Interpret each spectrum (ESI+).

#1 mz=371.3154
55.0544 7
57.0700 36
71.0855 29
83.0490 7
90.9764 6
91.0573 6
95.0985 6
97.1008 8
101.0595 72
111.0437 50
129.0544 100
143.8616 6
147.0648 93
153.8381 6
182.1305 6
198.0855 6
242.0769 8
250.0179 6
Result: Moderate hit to Di(2-ethylhexyl) adipate, O(CC(CC)CCCC)C(=O)CCCCC(=O)OCC(CC)CCCC; C22H42O4 as [M+H]+. The formula is firmer than the structure. (Lipids and lipid-like molecules / Fatty Acyls). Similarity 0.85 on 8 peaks. tR 30 s.
Assigned peaks: 55.0544: C4H7+ | 57.0700: C4H9+ | 71.0855: C5H11+ | 83.0490: C5H7O+ | 101.0595: C5H9O2+ | 111.0437: C6H7O2+ | 129.0544: C6H9O3+ | 147.0648: C6H11O4+

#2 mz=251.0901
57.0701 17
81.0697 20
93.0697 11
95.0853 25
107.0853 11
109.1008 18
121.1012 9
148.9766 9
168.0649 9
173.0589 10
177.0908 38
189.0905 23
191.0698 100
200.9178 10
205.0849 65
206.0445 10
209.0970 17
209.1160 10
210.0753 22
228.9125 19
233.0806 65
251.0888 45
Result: Composition C13H15O5+; not identified further. tR 51 s.
Assigned peaks: 57.0701: C4H9+ | 81.0697: C6H9+ | 93.0697: C7H9+ | 95.0853: C7H11+ | 107.0853: C8H11+ | 121.1012: C9H13+ | 173.0589: C11H9O2+ | 177.0908: C11H13O2+ | 189.0905: C12H13O2+ | 191.0698: C11H11O3+ | 205.0849: C12H13O3+ | 233.0806: C13H13O4+ | 251.0888: precursor
Possible structures for C13H14O5 [M+H]+ (probability): Citrinin, CC1=C2C(=COC(C)C2C)C(O)=C(C(=O)O)C1=O, p=0.10 | none of these, p=0.90

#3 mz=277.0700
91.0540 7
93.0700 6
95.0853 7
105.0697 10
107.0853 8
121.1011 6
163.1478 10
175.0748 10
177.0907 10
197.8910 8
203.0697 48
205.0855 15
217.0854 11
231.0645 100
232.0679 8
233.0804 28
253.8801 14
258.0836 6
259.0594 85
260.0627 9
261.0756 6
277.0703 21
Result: Likely formula C14H12O6 ([M+H]+, ion C14H13O6+). tR 19 s.
Assigned peaks: 91.0540: C7H7+ | 93.0700: C7H9+ | 105.0697: C8H9+ | 175.0748: C11H11O2+ | 177.0907: C11H13O2+ | 203.0697: C12H11O3+ | 205.0855: C12H13O3+ | 231.0645: C13H11O4+ | 233.0804: C13H13O4+ | 259.0594: C14H11O5+ | 277.0703: precursor

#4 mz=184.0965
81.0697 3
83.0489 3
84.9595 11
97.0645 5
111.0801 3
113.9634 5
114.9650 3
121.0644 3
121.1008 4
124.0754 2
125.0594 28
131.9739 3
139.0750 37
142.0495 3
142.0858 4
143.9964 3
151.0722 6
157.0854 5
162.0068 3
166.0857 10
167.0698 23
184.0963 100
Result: Likely formula C9H13NO3 ([M+H]+, ion C9H14NO3+). tR 35 s.
Assigned peaks: 81.0697: C6H9+ | 83.0489: C5H7O+ | 97.0645: C6H9O+ | 111.0801: C7H11O+ | 121.0644: C8H9O+ | 124.0754: C7H10NO+ | 125.0594: C7H9O2+ | 139.0750: C8H11O2+ | 142.0495: C6H8NO3+ | 142.0858: C7H12NO2+ | 157.0854: C8H13O3+ | 166.0857: C9H12NO2+ | 167.0698: C9H11O3+ | 184.0963: precursor
Possible structures for C9H13NO3 [M+H]+ (probability): 3-Aipta, CC(=O)C1=C(O)C(C(C)C)NC1=O, p=0.19 | none of these, p=0.81

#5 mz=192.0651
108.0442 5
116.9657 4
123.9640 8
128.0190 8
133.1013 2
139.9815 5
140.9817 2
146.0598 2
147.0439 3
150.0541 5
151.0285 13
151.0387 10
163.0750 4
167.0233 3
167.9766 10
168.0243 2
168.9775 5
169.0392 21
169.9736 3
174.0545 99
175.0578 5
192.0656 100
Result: Composition C10H10NO3+; not identified further. tR 40 s.
Assigned peaks: 108.0442: C6H6NO+ | 150.0541: C8H8NO2+ | 151.0387: C8H7O3+ | 174.0545: C10H8NO2+ | 192.0656: precursor

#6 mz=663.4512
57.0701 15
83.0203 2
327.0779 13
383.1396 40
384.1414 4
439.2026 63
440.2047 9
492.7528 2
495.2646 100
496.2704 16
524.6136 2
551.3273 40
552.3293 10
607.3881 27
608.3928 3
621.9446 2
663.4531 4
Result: [M+H]+, C42H63O4P, CC(C)(C)c1ccc(OP(=O)(Oc2ccc(C(C)(C)C)cc2C(C)(C)C)Oc2ccc(C(C)(C)C)cc2C(C)(C)C)c(C(C)(C)C)c1, Tris(2,4-di-tert-butylphenyl)phosphate [level 2]. (Organic acids and derivatives > Organic phosphoric acids and derivatives). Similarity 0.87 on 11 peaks. tR 9 s.
Assigned peaks: 327.0779: C18H16O4P+ | 383.1396: C22H24O4P+ | 439.2026: C26H32O4P+ | 495.2646: C30H40O4P+ | 551.3273: C34H48O4P+ | 607.3881: C38H56O4P+ | 663.4531: precursor

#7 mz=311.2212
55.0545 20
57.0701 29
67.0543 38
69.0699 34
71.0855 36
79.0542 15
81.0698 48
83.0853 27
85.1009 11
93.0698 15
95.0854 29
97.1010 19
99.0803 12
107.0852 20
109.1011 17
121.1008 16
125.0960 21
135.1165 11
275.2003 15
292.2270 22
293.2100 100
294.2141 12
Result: Level 3: related to FA 18:2;O, with +O -H2 (+13.9793 Da). So [M+H]+ of C18H30O4. Suggests CH2 oxidized to a carbonyl. The scaffold is a hypothesis. tR 10 s.
Assigned peaks: 55.0545: C4H7+ | 57.0701: C4H9+ | 67.0543: C5H7+ | 69.0699: C5H9+ | 71.0855: C5H11+ | 79.0542: C6H7+ | 81.0698: C6H9+ | 83.0853: C6H11+ | 85.1009: C6H13+ | 93.0698: C7H9+ | 95.0854: C7H11+ | 97.1010: C7H13+ | 99.0803: C6H11O+ | 107.0852: C8H11+ | 109.1011: C8H13+ | 121.1008: C9H13+ | 125.0960: C8H13O+ | 135.1165: C10H15+ | 275.2003: C18H27O2+ | 293.2100: C18H29O3+

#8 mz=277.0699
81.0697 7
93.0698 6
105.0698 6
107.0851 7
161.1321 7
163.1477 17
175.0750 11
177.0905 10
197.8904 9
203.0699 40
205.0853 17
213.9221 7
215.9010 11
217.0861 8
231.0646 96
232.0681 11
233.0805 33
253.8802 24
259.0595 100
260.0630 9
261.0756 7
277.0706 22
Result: Likely formula C14H12O6 ([M+H]+, ion C14H13O6+). tR 51 s.
Assigned peaks: 81.0697: C6H9+ | 93.0698: C7H9+ | 105.0698: C8H9+ | 175.0750: C11H11O2+ | 177.0905: C11H13O2+ | 203.0699: C12H11O3+ | 205.0853: C12H13O3+ | 231.0646: C13H11O4+ | 233.0805: C13H13O4+ | 259.0595: C14H11O5+ | 277.0706: precursor

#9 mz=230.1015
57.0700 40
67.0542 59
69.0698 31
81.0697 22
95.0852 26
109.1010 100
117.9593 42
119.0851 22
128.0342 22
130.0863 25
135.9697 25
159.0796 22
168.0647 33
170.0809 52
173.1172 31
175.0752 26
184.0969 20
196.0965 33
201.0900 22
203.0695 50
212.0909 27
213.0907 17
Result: Composition C10H16NO5+; not identified further. tR 11 s.
Assigned peaks: 57.0700: C4H9+ | 67.0542: C5H7+ | 69.0698: C5H9+ | 81.0697: C6H9+ | 95.0852: C7H11+ | 109.1010: C8H13+ | 119.0851: C9H11+ | 128.0342: C5H6NO3+ | 130.0863: C6H12NO2+ | 168.0647: C8H10NO3+ | 170.0809: C8H12NO3+ | 184.0969: C9H14NO3+ | 212.0909: C10H14NO4+

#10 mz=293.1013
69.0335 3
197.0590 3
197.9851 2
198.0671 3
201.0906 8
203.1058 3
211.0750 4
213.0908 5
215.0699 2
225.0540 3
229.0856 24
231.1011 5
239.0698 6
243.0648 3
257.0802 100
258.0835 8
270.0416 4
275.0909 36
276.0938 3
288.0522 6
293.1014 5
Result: Level 2: Altenuene | C15H16O6 | [M+H]+ | COc1cc(O)c2c(c1)C1=CC(O)C(O)CC1(C)OC2=O. Compound class: Organoheterocyclic compounds > Benzopyrans. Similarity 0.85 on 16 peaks. tR 25 s.
Assigned peaks: 69.0335: C4H5O+ | 197.0590: C13H9O2+ | 201.0906: C13H13O2+ | 203.1058: C13H15O2+ | 211.0750: C14H11O2+ | 213.0908: C14H13O2+ | 215.0699: C13H11O3+ | 225.0540: C14H9O3+ | 229.0856: C14H13O3+ | 231.1011: C14H15O3+ | 239.0698: C15H11O3+ | 257.0802: C15H13O4+ | 275.0909: C15H15O5+ | 293.1014: precursor

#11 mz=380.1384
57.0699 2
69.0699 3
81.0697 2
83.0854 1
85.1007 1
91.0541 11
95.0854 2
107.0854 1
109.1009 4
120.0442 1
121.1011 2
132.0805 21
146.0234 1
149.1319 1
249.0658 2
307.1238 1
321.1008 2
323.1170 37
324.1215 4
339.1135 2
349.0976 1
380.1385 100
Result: Tentative: Benzomalvin B (C24H17N3O2, [M+H]+), O=c1c2ccccc2nc2n1-c1ccccc1C(=O)N(C)C2=Cc1ccccc1, or a close isomer. (Organoheterocyclic compounds > Pyrimidodiazepines). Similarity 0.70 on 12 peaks. tR 11 s.
Assigned peaks: 91.0541: C7H7+ | 120.0442: C7H6NO+ | 132.0805: C9H10N+ | 249.0658: C15H9N2O2+ | 321.1008: C22H13N2O+ | 323.1170: C22H15N2O+ | 349.0976: C23H13N2O2+ | 380.1385: precursor

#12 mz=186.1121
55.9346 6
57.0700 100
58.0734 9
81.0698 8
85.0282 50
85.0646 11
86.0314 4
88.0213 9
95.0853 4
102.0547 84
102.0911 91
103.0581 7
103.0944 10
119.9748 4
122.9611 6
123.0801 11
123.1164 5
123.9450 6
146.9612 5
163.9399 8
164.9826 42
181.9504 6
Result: Composition C9H16NO3+; not identified further. tR 48 s.
Assigned peaks: 57.0700: C4H9+ | 81.0698: C6H9+ | 85.0282: C4H5O2+ | 85.0646: C5H9O+ | 95.0853: C7H11+ | 102.0547: C4H8NO2+ | 102.0911: C5H12NO+ | 123.0801: C8H11O+

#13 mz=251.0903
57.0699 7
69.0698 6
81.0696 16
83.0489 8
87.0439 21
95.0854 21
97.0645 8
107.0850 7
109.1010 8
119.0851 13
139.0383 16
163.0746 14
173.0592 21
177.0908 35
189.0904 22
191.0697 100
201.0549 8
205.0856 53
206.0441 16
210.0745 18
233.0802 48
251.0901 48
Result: Composition C13H15O5+; not identified further. tR 26 s.
Assigned peaks: 57.0699: C4H9+ | 69.0698: C5H9+ | 81.0696: C6H9+ | 83.0489: C5H7O+ | 87.0439: C4H7O2+ | 95.0854: C7H11+ | 97.0645: C6H9O+ | 107.0850: C8H11+ | 119.0851: C9H11+ | 139.0383: C7H7O3+ | 163.0746: C10H11O2+ | 173.0592: C11H9O2+ | 177.0908: C11H13O2+ | 189.0904: C12H13O2+ | 191.0697: C11H11O3+ | 201.0549: C12H9O3+ | 205.0856: C12H13O3+ | 233.0802: C13H13O4+ | 251.0901: precursor

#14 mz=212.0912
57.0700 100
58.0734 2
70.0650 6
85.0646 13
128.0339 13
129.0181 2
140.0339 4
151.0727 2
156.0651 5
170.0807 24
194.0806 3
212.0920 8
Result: Composition C10H14NO4+; not identified further. tR 42 s.
Assigned peaks: 57.0700: C4H9+ | 70.0650: C4H8N+ | 85.0646: C5H9O+ | 128.0339: C5H6NO3+ | 140.0339: C6H6NO3+ | 156.0651: C7H10NO3+ | 170.0807: C8H12NO3+ | 212.0920: precursor

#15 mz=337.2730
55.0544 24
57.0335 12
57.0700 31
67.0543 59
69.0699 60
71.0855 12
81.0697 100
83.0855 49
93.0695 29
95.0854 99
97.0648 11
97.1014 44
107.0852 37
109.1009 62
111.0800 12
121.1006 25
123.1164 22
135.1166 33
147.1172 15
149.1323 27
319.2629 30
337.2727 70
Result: Composition C21H37O3+; not identified further. tR 11 s.
Assigned peaks: 55.0544: C4H7+ | 57.0335: C3H5O+ | 57.0700: C4H9+ | 67.0543: C5H7+ | 69.0699: C5H9+ | 71.0855: C5H11+ | 81.0697: C6H9+ | 83.0855: C6H11+ | 93.0695: C7H9+ | 95.0854: C7H11+ | 97.0648: C6H9O+ | 97.1014: C7H13+ | 107.0852: C8H11+ | 109.1009: C8H13+ | 111.0800: C7H11O+ | 121.1006: C9H13+ | 123.1164: C9H15+ | 135.1166: C10H15+ | 147.1172: C11H15+ | 149.1323: C11H17+ | 319.2629: C21H35O2+ | 337.2727: precursor

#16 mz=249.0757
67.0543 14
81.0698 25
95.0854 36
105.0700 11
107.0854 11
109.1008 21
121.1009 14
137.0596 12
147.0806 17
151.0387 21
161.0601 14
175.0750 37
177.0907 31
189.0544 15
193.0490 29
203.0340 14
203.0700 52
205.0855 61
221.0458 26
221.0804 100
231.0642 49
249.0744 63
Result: Composition C13H13O5+; not identified further. tR 11 s.
Assigned peaks: 67.0543: C5H7+ | 81.0698: C6H9+ | 105.0700: C8H9+ | 137.0596: C8H9O2+ | 147.0806: C10H11O+ | 151.0387: C8H7O3+ | 161.0601: C10H9O2+ | 175.0750: C11H11O2+ | 177.0907: C11H13O2+ | 189.0544: C11H9O3+ | 193.0490: C10H9O4+ | 203.0340: C11H7O4+ | 203.0700: C12H11O3+ | 205.0855: C12H13O3+ | 221.0804: C12H13O4+ | 231.0642: C13H11O4+ | 249.0744: precursor

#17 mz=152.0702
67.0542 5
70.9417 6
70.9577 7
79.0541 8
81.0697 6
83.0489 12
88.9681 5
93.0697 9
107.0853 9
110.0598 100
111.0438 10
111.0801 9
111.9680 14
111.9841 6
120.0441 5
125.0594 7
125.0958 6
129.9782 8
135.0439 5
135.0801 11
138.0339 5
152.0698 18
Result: Likely formula C8H9NO2 ([M+H]+, ion C8H10NO2+). tR 21 s.
Assigned peaks: 67.0542: C5H7+ | 79.0541: C6H7+ | 81.0697: C6H9+ | 83.0489: C5H7O+ | 93.0697: C7H9+ | 110.0598: C6H8NO+ | 111.0438: C6H7O2+ | 120.0441: C7H6NO+ | 125.0594: C7H9O2+ | 135.0439: C8H7O2+ | 152.0698: precursor
Possible structures for C8H9NO2 [M+H]+ (probability): Acetaminophen, CC(=O)Nc1ccc(O)cc1, p=0.26 | 3-Acetamidophenol, CC(=O)Nc1cccc(O)c1, p=0.07 | none of these, p=0.67

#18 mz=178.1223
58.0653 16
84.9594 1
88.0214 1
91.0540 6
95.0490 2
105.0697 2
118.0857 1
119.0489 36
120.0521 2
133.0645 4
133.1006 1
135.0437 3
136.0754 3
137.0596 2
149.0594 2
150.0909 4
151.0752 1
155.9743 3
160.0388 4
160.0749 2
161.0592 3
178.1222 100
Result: Composition C11H16NO+; not identified further. tR 16 s.
Assigned peaks: 58.0653: C3H8N+ | 91.0540: C7H7+ | 95.0490: C6H7O+ | 105.0697: C8H9+ | 119.0489: C8H7O+ | 133.0645: C9H9O+ | 136.0754: C8H10NO+ | 150.0909: C9H12NO+ | 178.1222: precursor
Possible structures for C11H16NO [M]+ (probability): (2-formylphenyl)methyl-trimethylazanium, C[N+](C)(C)Cc1ccccc1C=O, p=0.16 | trimethyl(phenacyl)azanium, C[N+](C)(C)CC(=O)c1ccccc1, p=0.09 | (3-formylphenyl)methyl-trimethylazanium, C[N+](C)(C)Cc1cccc(C=O)c1, p=0.06 | none of these, p=0.69

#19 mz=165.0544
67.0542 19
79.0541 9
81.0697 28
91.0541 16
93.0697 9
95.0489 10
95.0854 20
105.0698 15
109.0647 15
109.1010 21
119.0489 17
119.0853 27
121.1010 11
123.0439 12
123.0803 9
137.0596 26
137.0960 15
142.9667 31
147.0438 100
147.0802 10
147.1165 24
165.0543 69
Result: Composition C9H9O3+; not identified further. tR 9 s.
Assigned peaks: 67.0542: C5H7+ | 79.0541: C6H7+ | 81.0697: C6H9+ | 91.0541: C7H7+ | 93.0697: C7H9+ | 95.0489: C6H7O+ | 109.0647: C7H9O+ | 119.0489: C8H7O+ | 123.0439: C7H7O2+ | 137.0596: C8H9O2+ | 147.0438: C9H7O2+ | 165.0543: precursor

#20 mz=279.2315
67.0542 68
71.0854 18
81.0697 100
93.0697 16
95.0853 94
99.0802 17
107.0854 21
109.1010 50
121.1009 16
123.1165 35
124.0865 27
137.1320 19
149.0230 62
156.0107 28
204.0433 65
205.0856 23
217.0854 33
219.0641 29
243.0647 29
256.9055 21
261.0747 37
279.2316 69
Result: Composition C18H31O2+; not identified further. tR 21 s.
Assigned peaks: 67.0542: C5H7+ | 71.0854: C5H11+ | 81.0697: C6H9+ | 93.0697: C7H9+ | 95.0853: C7H11+ | 99.0802: C6H11O+ | 107.0854: C8H11+ | 109.1010: C8H13+ | 121.1009: C9H13+ | 123.1165: C9H15+ | 137.1320: C10H17+ | 279.2316: precursor

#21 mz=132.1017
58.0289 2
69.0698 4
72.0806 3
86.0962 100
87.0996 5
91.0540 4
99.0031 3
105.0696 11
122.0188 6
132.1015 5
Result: Likely formula C6H13NO2 ([M+H]+, ion C6H14NO2+). Class: Carboxylic acids and derivatives. tR 23 s.
Assigned peaks: 86.0962: C5H12N+ | 132.1015: precursor
Possible structures for C6H13NO2 [M+H]+ (probability): Leucine, CC(C)CC(N)C(=O)O, p=0.15 | Isoleucine, CCC(C)C(N)C(=O)O, p=0.04 | Norleucine, CCCCC(N)C(=O)O, p=0.04 | none of these, p=0.77

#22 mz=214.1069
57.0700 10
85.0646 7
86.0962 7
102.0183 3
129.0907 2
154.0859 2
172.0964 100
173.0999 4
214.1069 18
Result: Composition C10H16NO4+; not identified further. tR 13 s.
Assigned peaks: 57.0700: C4H9+ | 85.0646: C5H9O+ | 86.0962: C5H12N+ | 172.0964: C8H14NO3+ | 214.1069: precursor

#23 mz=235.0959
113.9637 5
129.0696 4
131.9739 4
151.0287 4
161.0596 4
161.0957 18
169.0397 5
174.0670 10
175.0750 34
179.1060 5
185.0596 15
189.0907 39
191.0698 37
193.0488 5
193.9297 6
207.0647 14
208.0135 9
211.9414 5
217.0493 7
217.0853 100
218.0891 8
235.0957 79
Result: Likely formula C13H14O4 ([M+H]+, ion C13H15O4+). tR 39 s.
Assigned peaks: 161.0596: C10H9O2+ | 161.0957: C11H13O+ | 174.0670: C11H10O2+• | 175.0750: C11H11O2+ | 179.1060: C11H15O2+ | 185.0596: C12H9O2+ | 189.0907: C12H13O2+ | 191.0698: C11H11O3+ | 193.0488: C10H9O4+ | 207.0647: C11H11O4+ | 217.0853: C13H13O3+ | 235.0957: precursor

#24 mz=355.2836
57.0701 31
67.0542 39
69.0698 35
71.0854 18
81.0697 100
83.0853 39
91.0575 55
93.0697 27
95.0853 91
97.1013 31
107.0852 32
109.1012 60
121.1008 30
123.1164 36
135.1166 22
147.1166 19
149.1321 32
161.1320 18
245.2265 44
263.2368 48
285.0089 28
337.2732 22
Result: Level 3: C21H38O4 | [M+H]+ | MG 18:2 or isomer. Class: monoacylglycerol. tR 10 s.
Assigned peaks: 81.0697: C6H9+ | 83.0853: C6H11+ | 93.0697: C7H9+ | 95.0853: C7H11+ | 97.1013: C7H13+ | 107.0852: C8H11+ | 109.1012: C8H13+ | 121.1008: C9H13+ | 123.1164: C9H15+ | 135.1166: C10H15+ | 147.1166: C11H15+ | 149.1321: C11H17+ | 161.1320: C12H17+ | 245.2265: C18H29+ | 263.2368: C18H31O+ | 337.2732: C21H37O3+

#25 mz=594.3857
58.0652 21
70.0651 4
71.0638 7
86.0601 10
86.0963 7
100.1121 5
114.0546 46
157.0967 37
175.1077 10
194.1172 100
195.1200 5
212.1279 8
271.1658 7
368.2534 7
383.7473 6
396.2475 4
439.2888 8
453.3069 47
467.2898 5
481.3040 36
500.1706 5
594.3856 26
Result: Likely formula C30H51N5O7 ([M+H]+, ion C30H52N5O7+). Class: Peptidomimetics. tR 11 s.
Assigned peaks: 58.0652: C3H8N+ | 86.0601: C4H8NO+ | 86.0963: C5H12N+ | 100.1121: C6H14N+ | 114.0546: C5H8NO2+ | 157.0967: C7H13N2O2+ | 175.1077: C7H15N2O3+ | 194.1172: C11H16NO2+ | 212.1279: C11H18NO3+ | 368.2534: C19H34N3O4+ | 396.2475: C20H34N3O5+ | 453.3069: C23H41N4O5+ | 467.2898: C28H39N2O4+ | 481.3040: C29H41N2O4+ | 594.3856: precursor
Possible structures for C30H51N5O7 [M+H]+ (probability): Destruxin B, CCC(C)C1N=C(O)C2CCCN2C(=O)C(CC(C)C)OC(=O)CCN=C(O)C(C)N(C)C(=O)C(C(C)C)N(C)C1=O, p=0.30 | Bursaphelocide-B, CCC(C)C1N=C(O)C2CCCN2C(=O)C(C(C)CC)OC(=O)CCN=C(O)C(C)N(C)C(=O)C(C(C)C)N(C)C1=O, p=0.05 | CCC(C)C1OC(=O)CCNC(=O)C(C)N(C)C(=O)C(C(C)C)N(C)C(=O)C(CC(C)C)NC(=O)C2CCCN2C1=O, p=0.03 | none of these, p=0.62

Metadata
Acquired on: Q Exactive
Method: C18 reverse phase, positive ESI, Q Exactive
Run type: standard
Extract: ethyl acetate
Material: altertoxin II
Data set: Chemical and Genetic Fungal Diversity
